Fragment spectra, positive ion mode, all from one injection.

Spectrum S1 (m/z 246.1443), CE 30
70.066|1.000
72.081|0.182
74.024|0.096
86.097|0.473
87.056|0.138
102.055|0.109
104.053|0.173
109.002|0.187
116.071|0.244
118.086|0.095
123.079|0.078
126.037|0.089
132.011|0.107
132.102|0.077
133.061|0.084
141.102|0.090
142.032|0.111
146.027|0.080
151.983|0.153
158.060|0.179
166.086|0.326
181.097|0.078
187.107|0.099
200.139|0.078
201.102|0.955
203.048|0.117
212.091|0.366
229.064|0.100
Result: Ion C10H20N3O4+, likely [M+H]+ of C10H19N3O4; structure open. Class: Carboxylic acids and derivatives. (p = 0.99). RT = 4.0 min.
Peak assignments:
- 70.066 C4H8N+ loss of C6H12N2O4
- 72.081 C4H10N+ loss of C6H10N2O4
- 74.024 C2H4NO2+ loss of C8H16N2O2
- 86.097 C5H12N+ loss of C5H8N2O4
- 87.056 C3H7N2O+ loss of C7H13NO3
- 102.055 C4H8NO2+ loss of C6H12N2O2
- 116.071 C5H10NO2+ loss of C5H10N2O2
- 118.086 C5H12NO2+ loss of C5H8N2O2
- 132.102 C6H14NO2+ loss of C4H6N2O2
- 133.061 C4H9N2O3+ loss of C6H11NO
- 141.102 C7H13N2O+ loss of C3H7NO3
- 166.086 C9H12NO2+ loss of CH8N2O2
- 181.097 C9H13N2O2+ loss of CH7NO2
- 187.107 C8H15N2O3+ loss of C2H5NO
- 200.139 C9H18N3O2+ loss of CH2O2

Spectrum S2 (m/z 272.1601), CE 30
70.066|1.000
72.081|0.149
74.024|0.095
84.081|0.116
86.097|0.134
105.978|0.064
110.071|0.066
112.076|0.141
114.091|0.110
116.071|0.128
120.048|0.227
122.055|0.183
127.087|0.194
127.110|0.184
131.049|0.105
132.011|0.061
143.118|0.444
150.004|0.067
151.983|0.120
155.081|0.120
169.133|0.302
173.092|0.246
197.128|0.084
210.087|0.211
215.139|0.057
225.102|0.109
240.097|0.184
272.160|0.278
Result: Ion C12H22N3O4+, likely [M+H]+ of C12H21N3O4; structure open. (p = 0.99). RT = 4.0 min.
Peak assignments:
- 70.066 C4H8N+
- 72.081 C4H10N+
- 74.024 C2H4NO2+ loss of C10H18N2O2
- 84.081 C5H10N+ loss of C7H12N2O4
- 86.097 C5H12N+ loss of C7H10N2O4
- 110.071 C5H8N3+ loss of C7H14O4
- 112.076 C6H10NO+ loss of C6H12N2O3
- 114.091 C6H12NO+ loss of C6H10N2O3
- 116.071 C5H10NO2+ loss of C7H12N2O2
- 127.087 C6H11N2O+ loss of C6H11NO3
- 131.049 C9H7O+ loss of C3H15N3O3
- 143.118 C7H15N2O+ loss of C5H7NO3
- 155.081 C7H11N2O2+ loss of C5H11NO2
- 169.133 C9H17N2O+ loss of C3H5NO3
- 173.092 C7H13N2O3+ loss of C5H9NO
- 197.128 C10H17N2O2+ loss of C2H5NO2
- 210.087 C9H12N3O3+ loss of C3H10O
- 215.139 C10H19N2O3+ loss of C2H3NO
- 272.160 C12H22N3O4+ (precursor)

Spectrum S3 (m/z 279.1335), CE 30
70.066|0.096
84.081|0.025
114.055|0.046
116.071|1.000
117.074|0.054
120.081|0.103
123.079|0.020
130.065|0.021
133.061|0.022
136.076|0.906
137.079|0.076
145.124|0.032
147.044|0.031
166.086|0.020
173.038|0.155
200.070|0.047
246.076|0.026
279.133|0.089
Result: tyrosyl-proline, C14H18N2O4, [M+H]+, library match (level 2). SMILES NC(Cc1ccc(O)cc1)C(=O)N1CCCC1C(=O)O Regioisomers cannot be ruled out by MS2. RT = 4.0 min.
Peak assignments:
- 70.066 C4H8N+ pyrrolinium (proline/pyrrolidine immonium)
- 84.081 C5H10N+ loss of C9H9NO4
- 114.055 C5H8NO2+ (piece *N1CCCC1C(=O)O)
- 116.071 C5H10NO2+ (piece *N1CCCC1C(=O)O)
- 120.081 C8H10N+ phenylalanine immonium
- 136.076 C8H10NO+ tyrosine immonium
- 147.044 C9H7O2+ loss of C5H12N2O2
- 279.133 C14H19N2O4+ (precursor)

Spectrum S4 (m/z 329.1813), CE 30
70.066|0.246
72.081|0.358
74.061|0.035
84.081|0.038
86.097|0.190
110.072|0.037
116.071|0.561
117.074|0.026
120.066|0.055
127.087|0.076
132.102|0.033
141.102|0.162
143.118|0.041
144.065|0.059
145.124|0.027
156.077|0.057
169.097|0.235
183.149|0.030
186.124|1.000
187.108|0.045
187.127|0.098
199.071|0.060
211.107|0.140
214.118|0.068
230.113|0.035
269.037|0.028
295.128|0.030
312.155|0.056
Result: Ion C14H25N4O5+, likely [M+H]+ of C14H24N4O5; structure open. (p = 0.96). RT = 4.0 min.
Possible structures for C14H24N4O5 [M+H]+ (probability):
- Asn-Val-Pro, CC(C)C(NC(=O)C(N)CC(N)=O)C(=O)N1CCCC1C(=O)O, p=55%
- other, p=45%
Peak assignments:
- 70.066 C4H8N+
- 72.081 C4H10N+
- 86.097 C5H12N+
- 116.071 C5H10NO2+
- 120.066 C4H10NO3+
- 127.087 C6H11N2O+
- 141.102 C7H13N2O+ loss of C7H12N2O4
- 143.118 C7H15N2O+ loss of C7H10N2O4
- 144.065 C6H10NO3+ loss of C8H15N3O2
- 156.077 C6H10N3O2+ loss of C8H15NO3
- 169.097 C8H13N2O2+ loss of C6H12N2O3
- 186.124 C8H16N3O2+ loss of C6H9NO3
- 187.108 C8H15N2O3+ loss of C6H10N2O2
- 199.071 C8H11N2O4+ loss of C6H14N2O
- 211.107 C10H15N2O3+ loss of C4H10N2O2
- 214.118 C9H16N3O3+ loss of C5H9NO2
- 312.155 C14H22N3O5+ loss of NH3

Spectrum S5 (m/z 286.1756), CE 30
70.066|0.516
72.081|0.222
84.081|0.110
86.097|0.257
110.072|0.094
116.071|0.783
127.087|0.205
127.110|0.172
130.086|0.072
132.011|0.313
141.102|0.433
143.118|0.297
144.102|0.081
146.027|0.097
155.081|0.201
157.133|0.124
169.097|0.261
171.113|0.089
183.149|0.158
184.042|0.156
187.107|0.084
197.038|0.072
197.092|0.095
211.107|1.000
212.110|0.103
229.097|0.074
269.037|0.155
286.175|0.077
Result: Ion C13H24N3O4+, likely [M+H]+ of C13H23N3O4; structure open. (p = 1.00). RT = 4.0 min.
Peak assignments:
- 70.066 C4H8N+
- 72.081 C4H10N+
- 84.081 C5H10N+
- 86.097 C5H12N+
- 110.072 C5H8N3+ loss of C8H16O4
- 116.071 C5H10NO2+ loss of C8H14N2O2
- 127.087 C6H11N2O+ loss of C7H13NO3
- 130.086 C6H12NO2+ loss of C7H12N2O2
- 141.102 C7H13N2O+ loss of C6H11NO3
- 143.118 C7H15N2O+ loss of C6H9NO3
- 144.102 C7H14NO2+ loss of C6H10N2O2
- 155.081 C7H11N2O2+ loss of C6H13NO2
- 157.133 C8H17N2O+ loss of C5H7NO3
- 169.097 C8H13N2O2+ loss of C5H11NO2
- 171.113 C8H15N2O2+ loss of C5H9NO2
- 183.149 C10H19N2O+ loss of C3H5NO3
- 187.107 C8H15N2O3+ loss of C5H9NO
- 197.092 C9H13N2O3+ loss of C4H11NO
- 211.107 C10H15N2O3+ loss of C3H9NO
- 286.175 C13H24N3O4+ (precursor)

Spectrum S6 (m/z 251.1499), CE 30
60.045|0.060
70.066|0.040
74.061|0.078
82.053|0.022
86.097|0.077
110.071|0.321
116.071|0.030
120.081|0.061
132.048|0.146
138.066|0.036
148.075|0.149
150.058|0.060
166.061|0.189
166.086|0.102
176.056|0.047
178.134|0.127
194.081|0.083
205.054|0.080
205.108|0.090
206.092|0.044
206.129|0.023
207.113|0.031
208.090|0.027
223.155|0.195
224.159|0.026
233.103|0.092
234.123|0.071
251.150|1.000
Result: Ion formula probably C12H19N4O2+. Class: Carboxylic acids and derivatives. (p = 0.79). RT = 4.0 min.
Peak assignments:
- 60.045 C2H6NO+ loss of C10H13N3O
- 70.066 C4H8N+ loss of C8H11N3O2
- 74.061 C3H8NO+ loss of C9H11N3O
- 86.097 C5H12N+ loss of C7H7N3O2
- 110.071 C5H8N3+ loss of C7H11NO2
- 116.071 C5H10NO2+ loss of C7H9N3
- 120.081 C8H10N+ loss of C4H9N3O2
- 138.066 C6H8N3O+ loss of C6H11NO
- 148.075 C9H10NO+ loss of C3H9N3O
- 166.061 C7H8N3O2+ loss of C5H11N
- 166.086 C9H12NO2+ loss of C3H7N3
- 178.134 C10H16N3+ loss of C2H3NO2
- 194.081 C8H10N4O2+•
- 205.108 C10H13N4O+ loss of C2H6O
- 206.092 C10H12N3O2+ loss of C2H7N
- 206.129 C11H16N3O+ loss of CH3NO
- 207.113 C11H15N2O2+ loss of CH4N2
- 223.155 C11H19N4O+ loss of CO
- 234.123 C12H16N3O2+ loss of NH3
- 251.150 C12H19N4O2+ (precursor)

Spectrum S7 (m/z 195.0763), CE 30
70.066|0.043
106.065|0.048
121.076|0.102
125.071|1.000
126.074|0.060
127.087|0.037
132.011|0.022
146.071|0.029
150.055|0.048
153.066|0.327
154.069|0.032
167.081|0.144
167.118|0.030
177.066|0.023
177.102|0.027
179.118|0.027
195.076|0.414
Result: The ion is C9H11N2O3+. (p = 1.00). RT = 3.9 min.
Possible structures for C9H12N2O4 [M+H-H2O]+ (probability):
- O=C(O)CC1NC(=O)C2CCCN2C1=O, p=33%
- other, p=67%
Peak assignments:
- 70.066 C4H8N+ loss of C5H3NO3
- 106.065 C7H8N+ loss of C2H3NO3
- 121.076 C7H9N2+ loss of C2H2O3
- 125.071 C6H9N2O+ loss of C3H2O2
- 150.055 C8H8NO2+ loss of CH3NO
- 153.066 C7H9N2O2+ loss of C2H2O
- 167.081 C8H11N2O2+ loss of CO
- 195.076 C9H11N2O3+ (precursor)

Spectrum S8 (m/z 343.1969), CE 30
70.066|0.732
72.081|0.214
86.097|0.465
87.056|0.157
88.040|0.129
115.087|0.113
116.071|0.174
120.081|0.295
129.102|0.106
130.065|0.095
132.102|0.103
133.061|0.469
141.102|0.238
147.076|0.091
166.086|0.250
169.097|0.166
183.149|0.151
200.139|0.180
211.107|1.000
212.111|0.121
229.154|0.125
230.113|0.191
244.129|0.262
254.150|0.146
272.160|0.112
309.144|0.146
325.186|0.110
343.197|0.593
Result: Ion C15H27N4O5+, likely [M+H]+ of C15H26N4O5; structure open. (p = 0.94). RT = 4.0 min.
Peak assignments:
- 70.066 C4H8N+
- 72.081 C4H10N+
- 86.097 C5H12N+
- 87.056 C3H7N2O+
- 88.040 C3H6NO2+
- 115.087 C5H11N2O+
- 116.071 C5H10NO2+
- 120.081 C8H10N+
- 129.102 C6H13N2O+
- 130.065 C9H8N+
- 132.102 C6H14NO2+
- 133.061 C4H9N2O3+
- 141.102 C7H13N2O+
- 147.076 C5H11N2O3+ loss of C10H16N2O2
- 166.086 C9H12NO2+ loss of C6H15N3O3
- 169.097 C8H13N2O2+ loss of C7H14N2O3
- 183.149 C10H19N2O+ loss of C5H8N2O4
- 200.139 C9H18N3O2+ loss of C6H9NO3
- 211.107 C10H15N2O3+ loss of C5H12N2O2
- 229.154 C11H21N2O3+ loss of C4H6N2O2
- 230.113 C9H16N3O4+ loss of C6H11NO
- 244.129 C10H18N3O4+ loss of C5H9NO
- 254.150 C12H20N3O3+ loss of C3H7NO2
- 272.160 C12H22N3O4+ loss of C3H5NO
- 325.186 C15H25N4O4+ loss of H2O
- 343.197 C15H27N4O5+ (precursor)

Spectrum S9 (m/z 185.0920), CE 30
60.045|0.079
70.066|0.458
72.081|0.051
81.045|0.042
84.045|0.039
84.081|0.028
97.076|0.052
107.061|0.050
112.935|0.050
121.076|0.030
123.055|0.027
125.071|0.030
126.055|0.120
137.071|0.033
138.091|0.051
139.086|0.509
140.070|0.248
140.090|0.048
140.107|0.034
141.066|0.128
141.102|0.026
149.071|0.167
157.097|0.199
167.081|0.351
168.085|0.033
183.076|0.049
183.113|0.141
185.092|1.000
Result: The ion is C8H13N2O3+. (p = 1.00). RT = 3.9 min.
Peak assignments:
- 60.045 C2H6NO+ loss of C6H7NO2
- 70.066 C4H8N+ loss of C4H5NO3
- 72.081 C4H10N+ loss of C4H3NO3
- 81.045 C4H5N2+ loss of C4H8O3
- 84.045 C4H6NO+ loss of C4H7NO2
- 84.081 C5H10N+ loss of C3H3NO3
- 97.076 C5H9N2+ loss of C3H4O3
- 107.061 C6H7N2+ loss of C2H6O3
- 121.076 C7H9N2+ loss of CH2O2 + H2O
- 123.055 C6H7N2O+ loss of C2H6O2
- 125.071 C6H9N2O+ loss of C2H4O2
- 126.055 C6H8NO2+ loss of C2H5NO
- 137.071 C7H9N2O+ loss of CH4O2
- 139.086 C7H11N2O+ loss of CH2O2
- 140.070 C7H10NO2+ loss of CH3NO
- 141.066 C6H9N2O2+ loss of C2H4O
- 141.102 C7H13N2O+ loss of CO2
- 149.071 C8H9N2O+ loss of 2 H2O
- 157.097 C7H13N2O2+ loss of CO
- 167.081 C8H11N2O2+ loss of H2O
- 185.092 C8H13N2O3+ (precursor)

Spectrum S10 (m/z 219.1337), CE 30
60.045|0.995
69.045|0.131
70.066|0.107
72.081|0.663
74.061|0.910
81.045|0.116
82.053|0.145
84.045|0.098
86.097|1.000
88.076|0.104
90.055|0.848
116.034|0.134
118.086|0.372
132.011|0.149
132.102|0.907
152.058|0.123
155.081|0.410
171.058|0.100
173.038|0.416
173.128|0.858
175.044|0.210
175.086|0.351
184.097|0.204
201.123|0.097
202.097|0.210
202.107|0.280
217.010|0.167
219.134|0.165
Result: Ion C9H19N2O4+, likely [M+H]+ of C9H18N2O4; structure open. Class: Carboxylic acids and derivatives. (p = 0.99). RT = 4.0 min.
Possible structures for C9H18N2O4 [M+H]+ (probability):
- Serylleucine, CC(C)CC(NC(=O)C(N)CO)C(=O)O, p=7%
- Ser-Ile, CCC(C)C(NC(=O)C(N)CO)C(=O)O, p=6%
- other, p=87%
Peak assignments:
- 60.045 C2H6NO+ loss of C7H13NO3
- 69.045 C3H5N2+ loss of C6H14O4
- 70.066 C4H8N+ loss of C5H11NO4
- 72.081 C4H10N+ loss of C5H9NO4
- 74.061 C3H8NO+ loss of C6H11NO3
- 81.045 C4H5N2+ loss of C5H14O4
- 84.045 C4H6NO+ loss of C5H13NO3
- 86.097 C5H12N+ loss of C4H7NO4
- 88.076 C4H10NO+ loss of C5H9NO3
- 90.055 C3H8NO2+ loss of C6H11NO2
- 116.034 C4H6NO3+ loss of C5H13NO
- 118.086 C5H12NO2+ loss of C4H7NO2
- 132.102 C6H14NO2+ loss of C3H5NO2
- 155.081 C7H11N2O2+ loss of C2H8O2
- 173.128 C8H17N2O2+ loss of CH2O2
- 184.097 C9H14NO3+ loss of H2O + NH3
- 201.123 C9H17N2O3+ loss of H2O
- 202.107 C9H16NO4+ loss of NH3
- 219.134 C9H19N2O4+ (precursor)

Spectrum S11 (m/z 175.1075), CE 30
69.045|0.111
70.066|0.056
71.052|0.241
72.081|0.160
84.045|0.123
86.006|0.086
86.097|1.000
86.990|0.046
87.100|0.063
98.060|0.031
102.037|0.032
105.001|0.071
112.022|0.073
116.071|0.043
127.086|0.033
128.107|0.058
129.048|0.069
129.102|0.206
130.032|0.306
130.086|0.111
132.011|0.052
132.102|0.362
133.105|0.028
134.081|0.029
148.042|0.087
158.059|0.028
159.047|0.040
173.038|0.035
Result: Ion C7H15N2O3+, likely [M+H]+ of C7H14N2O3; structure open. Class: Carboxylic acids and derivatives. (p = 0.97). RT = 4.0 min.
Peak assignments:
- 69.045 C3H5N2+ loss of C4H10O3
- 70.066 C4H8N+ loss of C3H7NO3
- 72.081 C4H10N+ loss of C3H5NO3
- 84.045 C4H6NO+ loss of C3H9NO2
- 86.097 C5H12N+ loss of C2H3NO3
- 116.071 C5H10NO2+ loss of C2H5NO
- 129.102 C6H13N2O+ loss of CH2O2
- 130.086 C6H12NO2+ loss of CH3NO
- 132.102 C6H14NO2+ loss of HNCO

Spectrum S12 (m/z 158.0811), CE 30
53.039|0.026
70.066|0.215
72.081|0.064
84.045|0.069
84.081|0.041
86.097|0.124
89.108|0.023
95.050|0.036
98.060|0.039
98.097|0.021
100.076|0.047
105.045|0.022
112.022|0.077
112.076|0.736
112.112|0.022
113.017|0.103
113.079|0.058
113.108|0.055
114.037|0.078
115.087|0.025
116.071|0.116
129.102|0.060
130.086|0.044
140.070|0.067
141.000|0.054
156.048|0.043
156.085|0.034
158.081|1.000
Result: Ion C7H12NO3+, likely [M+H]+ of C7H11NO3; structure open. (p = 0.95). RT = 4.0 min.
Peak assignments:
- 70.066 C4H8N+ loss of C3H4O3
- 72.081 C4H10N+ loss of C3H2O3
- 84.045 C4H6NO+ loss of C3H6O2
- 84.081 C5H10N+ loss of C2H2O3
- 86.097 C5H12N+ loss of C2O3
- 95.050 C6H7O+ loss of CH5NO2
- 98.060 C5H8NO+ loss of C2H4O2
- 100.076 C5H10NO+ loss of C2H2O2
- 112.076 C6H10NO+ loss of CH2O2
- 116.071 C5H10NO2+ loss of C2H2O
- 130.086 C6H12NO2+ loss of CO
- 140.070 C7H10NO2+ loss of H2O
- 158.081 C7H12NO3+ (precursor)

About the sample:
Source: Mus musculus gut microbiota
Mass spectrometer: Thermo Q Exactive Orbitrap
This injection: treatment: 13C-cellulose; time: 24 h; method: HILIC positive mode; dose: 4 g/L; material: culture medium of fecal microbiota; chromatography: HILIC; SeQuant ZIC-HILIC (150 x 2.1mm, 5um)
Dataset: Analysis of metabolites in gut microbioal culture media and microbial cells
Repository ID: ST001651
